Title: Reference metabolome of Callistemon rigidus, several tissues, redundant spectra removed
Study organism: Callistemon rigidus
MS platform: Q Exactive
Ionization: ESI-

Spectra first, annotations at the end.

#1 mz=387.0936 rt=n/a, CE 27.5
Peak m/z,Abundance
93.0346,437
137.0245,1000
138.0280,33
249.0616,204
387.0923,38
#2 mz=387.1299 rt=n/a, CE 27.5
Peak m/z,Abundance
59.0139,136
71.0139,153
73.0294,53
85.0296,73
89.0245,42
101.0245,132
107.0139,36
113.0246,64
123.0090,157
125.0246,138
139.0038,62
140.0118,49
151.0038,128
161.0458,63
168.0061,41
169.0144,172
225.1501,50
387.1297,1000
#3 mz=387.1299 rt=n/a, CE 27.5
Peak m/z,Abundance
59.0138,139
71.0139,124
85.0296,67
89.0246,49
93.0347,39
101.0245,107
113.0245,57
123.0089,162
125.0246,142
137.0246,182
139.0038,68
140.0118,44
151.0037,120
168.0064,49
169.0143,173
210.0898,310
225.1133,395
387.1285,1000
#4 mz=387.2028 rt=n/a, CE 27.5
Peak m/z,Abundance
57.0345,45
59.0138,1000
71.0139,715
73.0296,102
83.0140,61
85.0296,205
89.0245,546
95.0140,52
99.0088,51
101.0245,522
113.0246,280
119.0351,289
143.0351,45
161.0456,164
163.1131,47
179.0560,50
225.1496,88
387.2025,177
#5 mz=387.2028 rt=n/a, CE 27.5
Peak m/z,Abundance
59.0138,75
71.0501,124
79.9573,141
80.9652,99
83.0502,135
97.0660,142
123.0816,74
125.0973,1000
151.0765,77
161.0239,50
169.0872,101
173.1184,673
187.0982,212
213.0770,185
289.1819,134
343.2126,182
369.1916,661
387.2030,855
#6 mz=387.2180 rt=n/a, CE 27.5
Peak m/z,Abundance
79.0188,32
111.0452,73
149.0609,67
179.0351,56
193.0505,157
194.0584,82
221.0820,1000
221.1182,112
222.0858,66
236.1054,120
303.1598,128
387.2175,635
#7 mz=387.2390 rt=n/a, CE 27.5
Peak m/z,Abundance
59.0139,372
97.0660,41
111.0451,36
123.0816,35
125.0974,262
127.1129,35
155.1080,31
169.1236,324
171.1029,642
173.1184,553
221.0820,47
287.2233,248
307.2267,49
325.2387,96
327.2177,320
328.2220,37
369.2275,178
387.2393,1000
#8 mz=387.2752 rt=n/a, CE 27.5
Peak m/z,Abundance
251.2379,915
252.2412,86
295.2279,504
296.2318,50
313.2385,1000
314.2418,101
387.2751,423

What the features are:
1 (387.0936): Composition C16H19O11-; not identified further. Class: Organooxygen compounds.
Peaks: 93.0346 C6H5O- | 137.0245 C7H5O3- | 249.0616 C9H13O8- | 387.0923 precursor
2 (387.1299): Likely formula C17H24O10 ([M-H]-, ion C17H23O10-).
Peaks: 59.0139 C2H3O2- | 71.0139 C3H3O2- | 73.0294 C3H5O2- | 85.0296 C4H5O2- | 89.0245 C3H5O3- | 101.0245 C4H5O3- | 113.0246 C5H5O3- | 125.0246 C6H5O3- | 140.0118 C6H4O4-• | 161.0458 C6H9O5- | 168.0061 C7H4O5-• | 169.0144 C7H5O5- | 225.1501 C13H21O3- | 387.1297 precursor
3 (387.1299): Likely formula C17H24O10 ([M-H]-, ion C17H23O10-).
Chance of each structure for C17H24O10 [M-H]-: CCC(C)OC1OC(COC(=O)c2cc(O)c(O)c(O)c2)C(O)C(O)C1O (in silico) (0.13) | CCCCOC1OC(CO)C(O)C(O)C1OC(=O)c1cc(O)c(O)c(O)c1 (in silico) (0.04) | COC1OC(OC(C)C)C(OC(=O)c2cc(O)c(O)c(O)c2)C(O)C1OC (0.04) | not listed (0.79)
Peaks: 59.0138 C2H3O2- | 71.0139 C3H3O2- | 85.0296 C4H5O2- | 89.0246 C3H5O3- | 93.0347 C6H5O- | 101.0245 C4H5O3- | 113.0245 C5H5O3- | 125.0246 C6H5O3- | 137.0246 C7H5O3- | 140.0118 C6H4O4-• | 168.0064 C7H4O5-• | 169.0143 C7H5O5- | 210.0898 C11H14O4-• | 225.1133 C12H17O4- | 387.1285 precursor
4 (387.2028): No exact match. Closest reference: 2-(6-hydroxy-2,6-dimethylocta-2,7-dienoxy)-6-(hydroxymethyl)oxane-3,4,5-triol, C=CC(C)(O)CCC=C(C)COC1OC(CO)C(O)C(O)C1O ([M-H]- 331.1762), shifted by +56.0262 (+C3H4O). 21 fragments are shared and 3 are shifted. Likely C19H32O8, observed as [M-H]-.
Peaks: 57.0345 C3H5O- | 59.0138 C2H3O2- | 71.0139 C3H3O2- | 73.0296 C3H5O2- | 83.0140 C4H3O2- | 85.0296 C4H5O2- | 89.0245 C3H5O3- | 95.0140 C5H3O2- | 99.0088 C4H3O3- | 101.0245 C4H5O3- | 113.0246 C5H5O3- | 119.0351 C4H7O4- | 143.0351 C6H7O4- | 161.0456 C6H9O5- | 225.1496 C13H21O3- | 387.2025 precursor
5 (387.2028): Likely formula C19H32O8 ([M-H]-, ion C19H31O8-).
Chance of each structure for C19H32O8 [M-H]-: 9-(8-carboxyoctanoyloxymethoxy)-9-oxononanoic acid, O=C(O)CCCCCCCC(=O)OCOC(=O)CCCCCCCC(=O)O (0.11) | not listed (0.89)
Peaks: 59.0138 C2H3O2- | 71.0501 C4H7O- | 83.0502 C5H7O- | 97.0660 C6H9O- | 123.0816 C8H11O- | 125.0973 C8H13O- | 151.0765 C9H11O2- | 161.0239 C9H5O3- | 169.0872 C9H13O3- | 173.1184 C9H17O3- | 187.0982 C9H15O4- | 213.0770 C10H13O5- | 289.1819 C18H25O3- (CH6O5 lost) | 343.2126 C18H31O6- (CO2 lost) | 369.1916 C19H29O7- (H2O lost) | 387.2030 precursor
6 (387.2180): Composition C23H31O5-; not identified further.
Peaks: 111.0452 C6H7O2- | 149.0609 C9H9O2- | 179.0351 C9H7O4- | 193.0505 C10H9O4- | 221.0820 C12H13O4- | 221.1182 C13H17O3- | 236.1054 C13H16O4-• | 303.1598 C18H23O4- (C5H8O lost) | 387.2175 precursor
7 (387.2390): Composition C20H35O7-; not identified further.
Peaks: 59.0139 C2H3O2- | 97.0660 C6H9O- | 111.0451 C6H7O2- | 123.0816 C8H11O- | 125.0974 C8H13O- | 127.1129 C8H15O- | 155.1080 C9H15O2- | 169.1236 C10H17O2- | 171.1029 C9H15O3- | 173.1184 C9H17O3- | 287.2233 C16H31O4- | 325.2387 C19H33O4- (CH2O3 lost) | 327.2177 C18H31O5- (C2H4O2 lost) | 369.2275 C20H33O6- (H2O lost) | 387.2393 precursor
8 (387.2752): Composition C21H39O6-; not identified further.
Peaks: 251.2379 C17H31O- | 295.2279 C18H31O3- (C3H8O3 lost) | 313.2385 C18H33O4- (C3H6O2 lost) | 387.2751 precursor
